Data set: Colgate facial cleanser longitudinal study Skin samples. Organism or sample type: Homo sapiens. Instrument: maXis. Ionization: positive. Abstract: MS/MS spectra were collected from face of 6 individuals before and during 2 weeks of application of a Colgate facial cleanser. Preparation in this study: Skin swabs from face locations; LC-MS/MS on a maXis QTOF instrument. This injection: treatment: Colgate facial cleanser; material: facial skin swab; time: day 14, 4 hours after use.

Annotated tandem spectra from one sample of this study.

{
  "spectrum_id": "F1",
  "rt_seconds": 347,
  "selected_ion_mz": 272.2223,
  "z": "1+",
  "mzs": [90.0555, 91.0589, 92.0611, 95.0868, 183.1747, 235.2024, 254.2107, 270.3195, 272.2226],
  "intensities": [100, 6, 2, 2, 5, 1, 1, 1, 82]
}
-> Composition C15H30NO3+; not identified further. Class: Carboxylic acids and derivatives.
Peak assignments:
- 272.2226 C15H30NO3+ (precursor)
- 183.1747 C12H23O+ loss of C3H7NO2
- 90.0555 C3H8NO2+

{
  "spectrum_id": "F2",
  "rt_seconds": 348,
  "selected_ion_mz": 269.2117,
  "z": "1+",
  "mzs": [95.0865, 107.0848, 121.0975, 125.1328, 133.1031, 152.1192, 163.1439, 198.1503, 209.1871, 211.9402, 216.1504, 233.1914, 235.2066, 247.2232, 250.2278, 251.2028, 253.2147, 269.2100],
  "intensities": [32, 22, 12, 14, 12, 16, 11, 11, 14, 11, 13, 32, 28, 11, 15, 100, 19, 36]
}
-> Composition C16H29O3+; not identified further.
Peak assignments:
- 269.2100 C16H29O3+ (precursor)
- 251.2028 C16H27O2+ loss of H2O
- 233.1914 C16H25O+ loss of 2 H2O
- 125.1328 C9H17+
- 107.0848 C8H11+
- 95.0865 C7H11+

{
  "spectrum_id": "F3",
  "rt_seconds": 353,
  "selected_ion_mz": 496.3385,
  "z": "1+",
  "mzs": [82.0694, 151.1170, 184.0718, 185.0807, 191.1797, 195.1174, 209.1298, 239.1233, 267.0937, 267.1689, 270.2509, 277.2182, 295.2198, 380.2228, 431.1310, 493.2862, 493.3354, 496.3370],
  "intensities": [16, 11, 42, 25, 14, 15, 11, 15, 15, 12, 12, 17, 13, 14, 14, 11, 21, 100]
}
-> [M+H]+ of LPC 16:0, C24H50NO7P (rule-based lipid annotation).
Peak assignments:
- 496.3370 C24H51NO7P+ (precursor)
- 380.2228 C17H35NO6P+
- 209.1298 C9H22O3P+
- 195.1174 C15H15+
- 191.1797 C14H23+
- 185.0807 C9H13O4+

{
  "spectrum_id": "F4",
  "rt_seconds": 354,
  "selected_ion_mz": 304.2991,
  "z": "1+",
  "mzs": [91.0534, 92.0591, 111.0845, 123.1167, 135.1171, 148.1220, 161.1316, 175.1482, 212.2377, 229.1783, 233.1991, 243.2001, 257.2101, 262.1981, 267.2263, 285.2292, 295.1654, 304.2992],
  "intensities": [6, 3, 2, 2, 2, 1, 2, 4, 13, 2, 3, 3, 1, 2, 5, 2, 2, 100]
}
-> Composition C21H38N+; not identified further.
Peak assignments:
- 304.2992 C21H38N+ (precursor)
- 212.2377 C14H30N+ loss of C7H8
- 175.1482 C13H19+
- 161.1316 C12H17+
- 135.1171 C10H15+
- 123.1167 C9H15+
- 91.0534 C7H7+

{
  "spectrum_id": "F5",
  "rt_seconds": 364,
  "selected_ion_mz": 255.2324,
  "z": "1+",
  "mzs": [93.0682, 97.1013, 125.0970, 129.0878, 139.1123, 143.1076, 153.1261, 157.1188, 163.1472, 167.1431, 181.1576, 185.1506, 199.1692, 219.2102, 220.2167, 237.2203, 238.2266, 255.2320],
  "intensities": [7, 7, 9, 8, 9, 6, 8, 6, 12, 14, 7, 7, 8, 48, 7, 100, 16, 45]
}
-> Composition C16H31O2+; not identified further.
Peak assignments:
- 255.2320 C16H31O2+ (precursor)
- 237.2203 C16H29O+ loss of H2O
- 219.2102 C16H27+ loss of 2 H2O
- 199.1692 C12H23O2+ loss of C4H8
- 181.1576 C12H21O+ loss of C4H10O
- 167.1431 C11H19O+ loss of C5H12O
- 143.1076 C8H15O2+
- 139.1123 C9H15O+
- 125.0970 C8H13O+
- 97.1013 C7H13+

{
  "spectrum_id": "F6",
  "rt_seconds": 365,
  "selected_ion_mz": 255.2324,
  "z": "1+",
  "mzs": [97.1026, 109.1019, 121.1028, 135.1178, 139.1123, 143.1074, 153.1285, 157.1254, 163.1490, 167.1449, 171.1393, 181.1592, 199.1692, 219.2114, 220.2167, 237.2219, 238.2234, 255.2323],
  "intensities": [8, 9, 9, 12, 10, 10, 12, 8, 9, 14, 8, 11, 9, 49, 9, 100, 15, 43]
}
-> Composition C16H31O2+; not identified further.
Peak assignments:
- 255.2323 C16H31O2+ (precursor)
- 237.2219 C16H29O+ loss of H2O
- 219.2114 C16H27+ loss of 2 H2O
- 199.1692 C12H23O2+ loss of C4H8
- 181.1592 C12H21O+ loss of C4H10O
- 171.1393 C10H19O2+ loss of C6H12
- 153.1285 C10H17O+
- 143.1074 C8H15O2+
- 139.1123 C9H15O+
- 135.1178 C10H15+
- 109.1019 C8H13+
- 97.1026 C7H13+

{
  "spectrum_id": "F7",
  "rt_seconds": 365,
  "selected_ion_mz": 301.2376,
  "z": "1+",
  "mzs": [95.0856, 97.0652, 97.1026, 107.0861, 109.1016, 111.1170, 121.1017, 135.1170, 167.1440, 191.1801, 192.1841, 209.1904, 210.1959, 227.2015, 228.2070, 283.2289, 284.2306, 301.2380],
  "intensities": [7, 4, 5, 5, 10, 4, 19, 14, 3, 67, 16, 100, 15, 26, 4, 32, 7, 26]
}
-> Composition C17H33O4+; not identified further. Class: Glycerolipids.
Peak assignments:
- 301.2380 C17H33O4+ (precursor)
- 283.2289 C17H31O3+ loss of H2O
- 227.2015 C14H27O2+ loss of C3H6O2
- 209.1904 C14H25O+ loss of C3H8O3
- 191.1801 C14H23+
- 135.1170 C10H15+
- 121.1017 C9H13+
- 111.1170 C8H15+
- 109.1016 C8H13+
- 107.0861 C8H11+
- 97.1026 C7H13+
- 97.0652 C6H9O+
- 95.0856 C7H11+

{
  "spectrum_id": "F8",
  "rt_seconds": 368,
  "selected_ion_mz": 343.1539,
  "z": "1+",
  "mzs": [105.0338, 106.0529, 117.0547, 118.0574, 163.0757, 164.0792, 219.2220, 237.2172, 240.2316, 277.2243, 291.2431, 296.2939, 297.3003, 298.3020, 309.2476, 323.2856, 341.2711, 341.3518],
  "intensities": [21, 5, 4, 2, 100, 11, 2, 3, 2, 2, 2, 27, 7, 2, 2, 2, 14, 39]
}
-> Di(propylene glycol) dibenzoate, CC(COCC(C)OC(=O)c1ccccc1)OC(=O)c1ccccc1 or a close isomer (C20H22O5, [M+H]+). Class: Benzene and substituted derivatives.
Peak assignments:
- 163.0757 C10H11O2+
- 105.0338 C7H5O+
Candidates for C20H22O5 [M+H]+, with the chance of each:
- 0.43 Di(propylene glycol) dibenzoate, CC(COCC(C)OC(=O)c1ccccc1)OC(=O)c1ccccc1
- 0.17 2-(2-benzoyloxypropoxy)propyl benzoate, CC(COC(=O)c1ccccc1)OCC(C)OC(=O)c1ccccc1
- 0.10 2-(1-benzoyloxypropan-2-yloxy)propyl benzoate, CC(COC(=O)c1ccccc1)OC(C)COC(=O)c1ccccc1
- 0.07 3-(3-benzoyloxypropoxy)propyl benzoate, O=C(OCCCOCCCOC(=O)c1ccccc1)c1ccccc1
- 0.23 other

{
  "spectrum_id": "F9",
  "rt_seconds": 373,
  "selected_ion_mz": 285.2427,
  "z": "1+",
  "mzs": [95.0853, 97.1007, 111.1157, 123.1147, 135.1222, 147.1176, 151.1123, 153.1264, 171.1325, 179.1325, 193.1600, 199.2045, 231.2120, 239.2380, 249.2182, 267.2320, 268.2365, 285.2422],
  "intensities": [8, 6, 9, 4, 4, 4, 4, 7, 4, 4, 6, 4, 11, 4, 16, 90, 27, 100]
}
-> Composition C17H33O3+; not identified further.
Peak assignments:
- 285.2422 C17H33O3+ (precursor)
- 267.2320 C17H31O2+ loss of H2O
- 239.2380 C16H31O+ loss of CH2O2
- 231.2120 C17H27+ loss of 3 H2O
- 199.2045 C13H27O+ loss of C4H6O2
- 153.1264 C10H17O+
- 151.1123 C10H15O+
- 147.1176 C11H15+
- 111.1157 C8H15+
- 97.1007 C7H13+
- 95.0853 C7H11+

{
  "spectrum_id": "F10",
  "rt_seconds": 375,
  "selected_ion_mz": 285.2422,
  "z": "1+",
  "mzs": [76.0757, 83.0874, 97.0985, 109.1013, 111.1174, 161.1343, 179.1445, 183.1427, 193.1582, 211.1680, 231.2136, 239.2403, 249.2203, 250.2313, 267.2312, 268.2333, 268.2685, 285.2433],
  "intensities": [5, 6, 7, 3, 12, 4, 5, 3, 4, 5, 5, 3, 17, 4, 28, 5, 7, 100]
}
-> Composition C17H33O3+; not identified further.
Peak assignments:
- 285.2433 C17H33O3+ (precursor)
- 267.2312 C17H31O2+ loss of H2O
- 249.2203 C17H29O+ loss of 2 H2O
- 211.1680 C13H23O2+ loss of C4H10O
- 111.1174 C8H15+
- 109.1013 C8H13+

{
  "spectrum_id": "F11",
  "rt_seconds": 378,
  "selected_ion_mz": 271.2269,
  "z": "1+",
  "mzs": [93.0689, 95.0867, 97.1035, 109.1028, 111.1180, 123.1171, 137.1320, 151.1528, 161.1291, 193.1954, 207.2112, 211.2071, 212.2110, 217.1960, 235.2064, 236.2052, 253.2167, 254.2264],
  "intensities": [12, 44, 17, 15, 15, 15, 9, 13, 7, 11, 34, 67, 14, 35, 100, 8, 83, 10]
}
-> Composition C16H31O3+; not identified further.
Peak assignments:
- 253.2167 C16H29O2+ loss of H2O
- 235.2064 C16H27O+ loss of 2 H2O
- 217.1960 C16H25+ loss of 3 H2O
- 211.2071 C14H27O+ loss of C2H4O2
- 207.2112 C15H27+ loss of CH2O2 + H2O
- 193.1954 C14H25+ loss of C2H6O3
- 137.1320 C10H17+
- 123.1171 C9H15+
- 111.1180 C8H15+
- 95.0867 C7H11+
- 93.0689 C7H9+

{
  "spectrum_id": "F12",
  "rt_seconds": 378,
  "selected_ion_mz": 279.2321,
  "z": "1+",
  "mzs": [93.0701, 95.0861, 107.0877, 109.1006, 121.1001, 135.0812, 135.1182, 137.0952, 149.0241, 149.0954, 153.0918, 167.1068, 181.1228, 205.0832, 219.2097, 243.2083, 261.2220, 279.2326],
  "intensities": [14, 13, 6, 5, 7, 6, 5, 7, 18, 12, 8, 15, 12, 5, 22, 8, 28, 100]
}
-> Composition C18H31O2+; not identified further. Class: Fatty Acyls.
Peak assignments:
- 279.2326 C18H31O2+ (precursor)
- 261.2220 C18H29O+ loss of H2O
- 219.2097 C16H27+ loss of C2H4O2
- 181.1228 C11H17O2+ loss of C7H14
- 167.1068 C10H15O2+
- 153.0918 C9H13O2+
- 149.0954 C10H13O+
- 137.0952 C9H13O+
- 135.1182 C10H15+
- 135.0812 C9H11O+
- 121.1001 C9H13+
- 109.1006 C8H13+
- 95.0861 C7H11+
- 93.0701 C7H9+

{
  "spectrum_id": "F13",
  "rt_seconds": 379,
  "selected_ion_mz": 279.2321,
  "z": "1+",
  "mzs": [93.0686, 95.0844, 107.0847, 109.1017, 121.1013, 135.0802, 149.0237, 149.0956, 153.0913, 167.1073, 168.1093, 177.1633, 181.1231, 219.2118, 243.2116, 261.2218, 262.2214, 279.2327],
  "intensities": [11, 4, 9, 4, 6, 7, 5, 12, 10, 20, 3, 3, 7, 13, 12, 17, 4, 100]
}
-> Composition C18H31O2+; not identified further. Class: Fatty Acyls.
Peak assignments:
- 279.2327 C18H31O2+ (precursor)
- 261.2218 C18H29O+ loss of H2O
- 243.2116 C18H27+ loss of 2 H2O
- 219.2118 C16H27+ loss of C2H4O2
- 181.1231 C11H17O2+ loss of C7H14
- 177.1633 C13H21+
- 167.1073 C10H15O2+
- 153.0913 C9H13O2+
- 149.0956 C10H13O+
- 135.0802 C9H11O+
- 121.1013 C9H13+
- 109.1017 C8H13+
- 107.0847 C8H11+
- 95.0844 C7H11+

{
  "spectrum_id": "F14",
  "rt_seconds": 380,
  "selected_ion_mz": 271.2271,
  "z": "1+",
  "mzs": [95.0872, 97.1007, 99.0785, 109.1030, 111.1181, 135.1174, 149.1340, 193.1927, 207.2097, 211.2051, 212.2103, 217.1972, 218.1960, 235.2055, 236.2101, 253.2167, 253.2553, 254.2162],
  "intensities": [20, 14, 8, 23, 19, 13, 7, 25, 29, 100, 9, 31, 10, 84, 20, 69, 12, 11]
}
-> Composition C16H31O3+; not identified further.
Peak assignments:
- 253.2167 C16H29O2+ loss of H2O
- 235.2055 C16H27O+ loss of 2 H2O
- 217.1972 C16H25+ loss of 3 H2O
- 211.2051 C14H27O+ loss of C2H4O2
- 207.2097 C15H27+ loss of CH2O2 + H2O
- 149.1340 C11H17+
- 135.1174 C10H15+
- 111.1181 C8H15+
- 97.1007 C7H13+

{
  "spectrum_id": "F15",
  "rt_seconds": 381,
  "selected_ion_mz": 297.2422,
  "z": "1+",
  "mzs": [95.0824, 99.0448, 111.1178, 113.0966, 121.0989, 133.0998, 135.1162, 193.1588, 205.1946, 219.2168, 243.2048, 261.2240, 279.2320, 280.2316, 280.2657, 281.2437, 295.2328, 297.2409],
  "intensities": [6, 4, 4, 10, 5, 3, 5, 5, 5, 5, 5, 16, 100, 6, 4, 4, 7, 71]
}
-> Ion C18H33O3+, likely [M+H]+ of C18H32O3; structure open.
Peak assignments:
- 297.2409 C18H33O3+ (precursor)
- 279.2320 C18H31O2+ loss of H2O
- 205.1946 C15H25+ loss of C3H8O3
- 193.1588 C13H21O+
- 135.1162 C10H15+
- 113.0966 C7H13O+

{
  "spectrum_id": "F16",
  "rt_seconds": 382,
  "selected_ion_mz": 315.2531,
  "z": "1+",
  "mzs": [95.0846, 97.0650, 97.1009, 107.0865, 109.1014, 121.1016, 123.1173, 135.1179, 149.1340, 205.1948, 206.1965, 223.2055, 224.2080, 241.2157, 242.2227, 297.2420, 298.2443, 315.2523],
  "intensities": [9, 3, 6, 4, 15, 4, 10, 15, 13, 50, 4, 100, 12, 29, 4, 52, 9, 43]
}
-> Ion C18H35O4+, likely [M+H]+ of C18H34O4; structure open. Class: Glycerolipids.
Peak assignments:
- 315.2523 C18H35O4+ (precursor)
- 297.2420 C18H33O3+ loss of H2O
- 241.2157 C15H29O2+ loss of C3H6O2
- 223.2055 C15H27O+ loss of C3H8O3
- 205.1948 C15H25+
- 149.1340 C11H17+
- 135.1179 C10H15+
- 123.1173 C9H15+
- 121.1016 C9H13+
- 109.1014 C8H13+
- 97.1009 C7H13+
- 95.0846 C7H11+

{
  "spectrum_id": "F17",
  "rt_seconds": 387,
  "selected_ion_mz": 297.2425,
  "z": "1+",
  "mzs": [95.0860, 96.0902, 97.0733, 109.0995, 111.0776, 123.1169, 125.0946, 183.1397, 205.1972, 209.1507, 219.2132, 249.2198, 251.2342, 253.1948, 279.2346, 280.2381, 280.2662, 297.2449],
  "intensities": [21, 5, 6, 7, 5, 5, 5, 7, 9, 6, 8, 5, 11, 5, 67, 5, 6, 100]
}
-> Composition C18H33O3+; not identified further.
Peak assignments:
- 297.2449 C18H33O3+ (precursor)
- 279.2346 C18H31O2+ loss of H2O
- 249.2198 C17H29O+ loss of CH4O2
- 183.1397 C11H19O2+
- 123.1169 C9H15+
- 95.0860 C7H11+

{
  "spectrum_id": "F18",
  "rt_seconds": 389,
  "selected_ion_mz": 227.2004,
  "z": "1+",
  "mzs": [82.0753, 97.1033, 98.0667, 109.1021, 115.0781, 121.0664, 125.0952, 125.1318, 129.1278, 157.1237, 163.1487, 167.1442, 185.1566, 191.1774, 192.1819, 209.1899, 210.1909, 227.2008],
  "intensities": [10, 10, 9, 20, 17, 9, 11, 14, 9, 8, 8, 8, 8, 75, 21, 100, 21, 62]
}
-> Ion C14H27O2+, likely [M+H]+ of C14H26O2; structure open.
Peak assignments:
- 227.2008 C14H27O2+ (precursor)
- 209.1899 C14H25O+ loss of H2O
- 167.1442 C11H19O+ loss of C3H8O
- 163.1487 C12H19+ loss of C2H8O2
- 157.1237 C9H17O2+ loss of C5H10
- 129.1278 C8H17O+ loss of C6H10O
- 125.1318 C9H17+
- 125.0952 C8H13O+
- 109.1021 C8H13+

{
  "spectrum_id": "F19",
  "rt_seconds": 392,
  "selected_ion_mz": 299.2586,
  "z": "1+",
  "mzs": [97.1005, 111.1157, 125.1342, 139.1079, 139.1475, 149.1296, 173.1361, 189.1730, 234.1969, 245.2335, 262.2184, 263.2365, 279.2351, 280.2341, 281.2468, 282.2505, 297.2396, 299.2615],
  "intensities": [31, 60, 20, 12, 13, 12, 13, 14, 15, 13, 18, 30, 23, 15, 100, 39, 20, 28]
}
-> Composition C18H35O3+; not identified further. Class: Fatty Acyls.
Peak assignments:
- 299.2615 C18H35O3+ (precursor)
- 281.2468 C18H33O2+ loss of H2O
- 263.2365 C18H31O+ loss of 2 H2O
- 139.1475 C10H19+
- 111.1157 C8H15+
- 97.1005 C7H13+
Candidates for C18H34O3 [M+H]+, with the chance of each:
- 0.06 12-Oxooctadecanoic acid, CCCCCCC(=O)CCCCCCCCCCC(=O)O
- 0.04 10-Oxooctadecanoic acid, CCCCCCCCC(=O)CCCCCCCCC(=O)O
- 0.90 other

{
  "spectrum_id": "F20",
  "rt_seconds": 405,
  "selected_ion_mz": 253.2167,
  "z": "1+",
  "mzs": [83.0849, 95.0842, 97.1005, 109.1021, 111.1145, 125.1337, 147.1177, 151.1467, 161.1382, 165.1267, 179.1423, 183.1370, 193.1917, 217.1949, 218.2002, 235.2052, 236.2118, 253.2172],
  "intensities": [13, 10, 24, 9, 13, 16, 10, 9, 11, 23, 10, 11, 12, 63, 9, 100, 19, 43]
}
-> Composition C16H29O2+; not identified further.
Peak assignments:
- 253.2172 C16H29O2+ (precursor)
- 235.2052 C16H27O+ loss of H2O
- 217.1949 C16H25+ loss of 2 H2O
- 183.1370 C11H19O2+ loss of C5H10
- 179.1423 C12H19O+ loss of C4H10O
- 165.1267 C11H17O+ loss of C5H12O
- 125.1337 C9H17+
- 109.1021 C8H13+
- 97.1005 C7H13+
- 83.0849 C6H11+

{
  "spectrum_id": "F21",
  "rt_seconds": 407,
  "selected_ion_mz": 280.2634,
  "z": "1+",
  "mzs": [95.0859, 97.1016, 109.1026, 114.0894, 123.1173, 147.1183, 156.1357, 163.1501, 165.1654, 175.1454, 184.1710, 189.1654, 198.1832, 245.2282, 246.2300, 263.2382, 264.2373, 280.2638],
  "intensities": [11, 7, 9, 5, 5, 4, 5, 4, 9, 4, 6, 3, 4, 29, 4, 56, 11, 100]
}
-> Composition C18H34NO+; not identified further.
Peak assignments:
- 280.2638 C18H34NO+ (precursor)
- 263.2382 C18H31O+ loss of NH3
- 245.2282 C18H29+ loss of H2O + NH3
- 184.1710 C11H22NO+ loss of C7H12
- 165.1654 C12H21+
- 147.1183 C11H15+
- 123.1173 C9H15+
- 109.1026 C8H13+
- 97.1016 C7H13+
- 95.0859 C7H11+

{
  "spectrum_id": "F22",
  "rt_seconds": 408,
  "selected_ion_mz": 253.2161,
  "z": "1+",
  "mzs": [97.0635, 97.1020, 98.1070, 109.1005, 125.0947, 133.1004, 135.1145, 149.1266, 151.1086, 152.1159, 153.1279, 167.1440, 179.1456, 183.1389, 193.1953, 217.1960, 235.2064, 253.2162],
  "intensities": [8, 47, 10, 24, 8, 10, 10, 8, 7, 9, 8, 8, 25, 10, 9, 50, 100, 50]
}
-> Composition C16H29O2+; not identified further. Possibly formed in the source.
Peak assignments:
- 253.2162 C16H29O2+ (precursor)
- 235.2064 C16H27O+ loss of H2O
- 217.1960 C16H25+ loss of 2 H2O
- 193.1953 C14H25+ loss of C2H4O2
- 183.1389 C11H19O2+ loss of C5H10
- 167.1440 C11H19O+ loss of C5H10O
- 153.1279 C10H17O+
- 133.1004 C10H13+
- 109.1005 C8H13+
- 97.1020 C7H13+

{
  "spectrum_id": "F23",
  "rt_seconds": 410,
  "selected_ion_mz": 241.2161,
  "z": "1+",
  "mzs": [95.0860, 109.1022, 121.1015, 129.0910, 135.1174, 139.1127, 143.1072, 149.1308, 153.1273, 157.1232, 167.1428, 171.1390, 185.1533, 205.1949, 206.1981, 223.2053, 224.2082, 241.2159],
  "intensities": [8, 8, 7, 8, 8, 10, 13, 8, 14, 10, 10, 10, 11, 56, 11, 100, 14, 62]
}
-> Ion C15H29O2+, likely [M+H]+ of C15H28O2; structure open.
Peak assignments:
- 241.2159 C15H29O2+ (precursor)
- 223.2053 C15H27O+ loss of H2O
- 205.1949 C15H25+ loss of 2 H2O
- 185.1533 C11H21O2+ loss of C4H8
- 171.1390 C10H19O2+ loss of C5H10
- 167.1428 C11H19O+ loss of C4H10O
- 157.1232 C9H17O2+ loss of C6H12
- 153.1273 C10H17O+ loss of C5H12O
- 143.1072 C8H15O2+ loss of C7H14
- 139.1127 C9H15O+
- 129.0910 C7H13O2+
- 121.1015 C9H13+
- 109.1022 C8H13+
- 95.0860 C7H11+

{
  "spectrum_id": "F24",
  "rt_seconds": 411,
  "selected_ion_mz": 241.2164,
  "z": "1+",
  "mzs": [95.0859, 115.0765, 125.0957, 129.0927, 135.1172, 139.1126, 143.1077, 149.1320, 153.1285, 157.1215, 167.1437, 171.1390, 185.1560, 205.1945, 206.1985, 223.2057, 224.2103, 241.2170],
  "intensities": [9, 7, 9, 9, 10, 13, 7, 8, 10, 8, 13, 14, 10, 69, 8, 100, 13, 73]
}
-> Ion C15H29O2+, likely [M+H]+ of C15H28O2; structure open.
Peak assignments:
- 241.2170 C15H29O2+ (precursor)
- 223.2057 C15H27O+ loss of H2O
- 205.1945 C15H25+ loss of 2 H2O
- 171.1390 C10H19O2+ loss of C5H10
- 167.1437 C11H19O+ loss of C4H10O
- 157.1215 C9H17O2+ loss of C6H12
- 153.1285 C10H17O+ loss of C5H12O
- 143.1077 C8H15O2+ loss of C7H14
- 139.1126 C9H15O+
- 125.0957 C8H13O+
- 115.0765 C6H11O2+
- 95.0859 C7H11+

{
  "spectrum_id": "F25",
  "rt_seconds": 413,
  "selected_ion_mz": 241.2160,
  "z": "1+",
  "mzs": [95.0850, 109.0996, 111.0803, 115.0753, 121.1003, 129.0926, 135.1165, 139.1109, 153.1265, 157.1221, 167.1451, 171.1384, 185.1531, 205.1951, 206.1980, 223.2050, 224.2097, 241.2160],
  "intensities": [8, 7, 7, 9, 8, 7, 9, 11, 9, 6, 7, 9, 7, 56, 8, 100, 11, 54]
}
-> Ion C15H29O2+, likely [M+H]+ of C15H28O2; structure open.
Peak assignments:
- 241.2160 C15H29O2+ (precursor)
- 223.2050 C15H27O+ loss of H2O
- 205.1951 C15H25+ loss of 2 H2O
- 185.1531 C11H21O2+ loss of C4H8
- 171.1384 C10H19O2+ loss of C5H10
- 157.1221 C9H17O2+ loss of C6H12
- 153.1265 C10H17O+ loss of C5H12O
- 139.1109 C9H15O+
- 121.1003 C9H13+
- 115.0753 C6H11O2+
- 111.0803 C7H11O+
- 95.0850 C7H11+

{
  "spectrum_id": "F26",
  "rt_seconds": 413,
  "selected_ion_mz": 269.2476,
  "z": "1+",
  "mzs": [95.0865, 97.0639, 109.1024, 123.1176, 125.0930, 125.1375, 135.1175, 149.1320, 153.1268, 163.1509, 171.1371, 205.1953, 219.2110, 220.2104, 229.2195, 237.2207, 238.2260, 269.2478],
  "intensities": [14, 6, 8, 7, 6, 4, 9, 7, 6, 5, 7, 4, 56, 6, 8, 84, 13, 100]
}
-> Composition C17H33O2+; not identified further. Class: Fatty Acyls.
Peak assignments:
- 269.2478 C17H33O2+ (precursor)
- 237.2207 C16H29O+ loss of CH4O
- 219.2110 C16H27+ loss of CH6O2
- 205.1953 C15H25+ loss of C2H8O2
- 171.1371 C10H19O2+ loss of C7H14
- 153.1268 C10H17O+
- 135.1175 C10H15+
- 123.1176 C9H15+
- 109.1024 C8H13+
- 97.0639 C6H9O+
- 95.0865 C7H11+

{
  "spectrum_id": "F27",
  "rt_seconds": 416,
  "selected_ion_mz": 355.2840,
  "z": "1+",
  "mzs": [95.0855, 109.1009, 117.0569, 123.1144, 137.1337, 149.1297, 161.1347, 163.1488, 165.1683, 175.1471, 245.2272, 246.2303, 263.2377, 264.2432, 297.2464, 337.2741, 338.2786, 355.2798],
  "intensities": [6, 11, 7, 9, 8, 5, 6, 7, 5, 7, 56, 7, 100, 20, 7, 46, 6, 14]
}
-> Ion C21H39O4+, likely [M+H]+ of C21H38O4; structure open. Class: Fatty Acyls.
Peak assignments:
- 337.2741 C21H37O3+ loss of H2O
- 263.2377 C18H31O+ loss of C3H8O3
- 245.2272 C18H29+
- 175.1471 C13H19+
- 163.1488 C12H19+
- 137.1337 C10H17+
- 109.1009 C8H13+
- 95.0855 C7H11+

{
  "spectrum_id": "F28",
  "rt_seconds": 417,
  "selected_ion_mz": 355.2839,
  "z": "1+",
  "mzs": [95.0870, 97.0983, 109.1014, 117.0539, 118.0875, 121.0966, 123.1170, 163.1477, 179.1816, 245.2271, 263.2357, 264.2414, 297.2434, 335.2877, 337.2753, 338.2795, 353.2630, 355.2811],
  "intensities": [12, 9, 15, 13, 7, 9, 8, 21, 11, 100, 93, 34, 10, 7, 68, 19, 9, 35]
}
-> [M+H]+ of MG 18:2, C21H38O4.
Peak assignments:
- 355.2811 C21H39O4+ (precursor)
- 337.2753 C21H37O3+ loss of H2O
- 297.2434 C18H33O3+ loss of C3H6O
- 263.2357 C18H31O+ loss of C3H8O3
- 245.2271 C18H29+
- 163.1477 C12H19+
- 123.1170 C9H15+
- 117.0539 C5H9O3+
- 109.1014 C8H13+
- 95.0870 C7H11+

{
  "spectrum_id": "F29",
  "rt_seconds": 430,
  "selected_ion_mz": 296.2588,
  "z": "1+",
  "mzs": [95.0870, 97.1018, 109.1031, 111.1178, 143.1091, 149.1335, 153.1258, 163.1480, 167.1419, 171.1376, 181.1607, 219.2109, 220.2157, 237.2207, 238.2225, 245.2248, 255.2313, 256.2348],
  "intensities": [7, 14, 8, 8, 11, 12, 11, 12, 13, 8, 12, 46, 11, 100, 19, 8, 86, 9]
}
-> Composition C18H34NO2+; not identified further. This ion alone may not settle the call.
Peak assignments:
- 255.2313 C16H31O2+ loss of C2H3N
- 237.2207 C16H29O+ loss of C2H5NO
- 219.2109 C16H27+ loss of C2H7NO2
- 171.1376 C10H19O2+
- 163.1480 C12H19+
- 149.1335 C11H17+
- 111.1178 C8H15+
- 97.1018 C7H13+
- 95.0870 C7H11+
